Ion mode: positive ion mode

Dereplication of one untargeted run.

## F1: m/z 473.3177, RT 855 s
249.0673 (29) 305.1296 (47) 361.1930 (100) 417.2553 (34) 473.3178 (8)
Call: Ion C29H46O3P+, likely [M+H]+ of C29H45O3P; structure open. Class: Benzene and substituted derivatives. Confidence 0.93.
Peaks: 473.3178: precursor; 417.2553: C25H38O3P+; 361.1930: C21H30O3P+; 305.1296: C17H22O3P+; 249.0673: C13H14O3P+
Chance of each structure for C29H45O3P [M+H]+: 0.25 CC(C)(C)c1ccc(OP(C)(=O)Oc2ccc(C(C)(C)C)cc2C(C)(C)C)c(C(C)(C)C)c1; 0.14 bis(2,4-ditert-butylphenyl) methyl phosphite, COP(Oc1ccc(C(C)(C)C)cc1C(C)(C)C)Oc1ccc(C(C)(C)C)cc1C(C)(C)C; 0.11 Cc1cc(C(C)(C)C)c(OP(O)Oc2ccc(C(C)(C)C)cc2C(C)(C)C)c(C(C)(C)C)c1; 0.50 none of these

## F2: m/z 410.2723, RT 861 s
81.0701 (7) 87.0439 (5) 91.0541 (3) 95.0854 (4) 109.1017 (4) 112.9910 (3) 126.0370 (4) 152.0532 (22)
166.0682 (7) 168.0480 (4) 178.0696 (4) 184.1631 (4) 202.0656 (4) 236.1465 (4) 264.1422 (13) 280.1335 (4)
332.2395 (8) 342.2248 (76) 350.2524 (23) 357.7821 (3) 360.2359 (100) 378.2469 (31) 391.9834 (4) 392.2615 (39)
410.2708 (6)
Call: Ion C23H40NO3S+, likely [M+H]+ of C23H39NO3S; structure open. Confidence 0.86.
Peaks: 410.2708: precursor; 392.2615: C23H38NO2S+; 378.2469: C22H36NO2S+; 360.2359: C22H34NOS+; 350.2524: C21H36NOS+; 342.2248: C22H32NS+; 332.2395: C21H34NS+; 264.1422: C15H22NOS+; 236.1465: C14H22NS+; 178.0696: C10H12NS+; 166.0682: C9H12NS+; 152.0532: C8H10NS+; 126.0370: C6H8NS+; 87.0439: C4H7O2+; 81.0701: C6H9+

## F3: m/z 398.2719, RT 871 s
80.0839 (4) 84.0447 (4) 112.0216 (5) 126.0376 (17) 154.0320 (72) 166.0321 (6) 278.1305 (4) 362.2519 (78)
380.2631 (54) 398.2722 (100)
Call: Tentative composition C22H40NO3S+. Confidence 0.73.
Peaks: 398.2722: precursor; 380.2631: C22H38NO2S+; 362.2519: C22H36NOS+; 166.0321: C8H8NOS+; 154.0320: C7H8NOS+; 126.0376: C6H8NS+; 112.0216: C5H6NS+; 84.0447: C4H6NO+
Chance of each structure for C22H39NO3S [M+H]+: 0.26 CCCCCC(O)C=CC1C(O)CC2CC(CCSCC(=O)N(C)C)CC21; 0.08 CCCCCC(O)C=CC1C(O)CC2SC(CCCCC(=O)N(C)C)CC21; 0.66 none of these

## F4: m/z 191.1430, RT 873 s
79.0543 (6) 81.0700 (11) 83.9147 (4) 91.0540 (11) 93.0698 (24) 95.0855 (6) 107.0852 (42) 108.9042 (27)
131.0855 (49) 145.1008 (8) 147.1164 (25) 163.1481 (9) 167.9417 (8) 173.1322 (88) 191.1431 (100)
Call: The ion is C13H19O+. Confidence 1.00.
Peaks: 191.1431: precursor; 173.1322: C13H17+; 163.1481: C12H19+; 147.1164: C11H15+; 145.1008: C11H13+; 131.0855: C10H11+; 107.0852: C8H11+; 95.0855: C7H11+; 93.0698: C7H9+; 91.0540: C7H7+; 81.0700: C6H9+; 79.0543: C6H7+

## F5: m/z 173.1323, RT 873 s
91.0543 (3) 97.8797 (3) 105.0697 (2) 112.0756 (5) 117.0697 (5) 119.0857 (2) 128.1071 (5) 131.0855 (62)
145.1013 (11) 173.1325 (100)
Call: The ion is C13H17+. Confidence 0.99.
Peaks: 173.1325: precursor; 145.1013: C11H13+; 131.0855: C10H11+; 117.0697: C9H9+; 91.0543: C7H7+
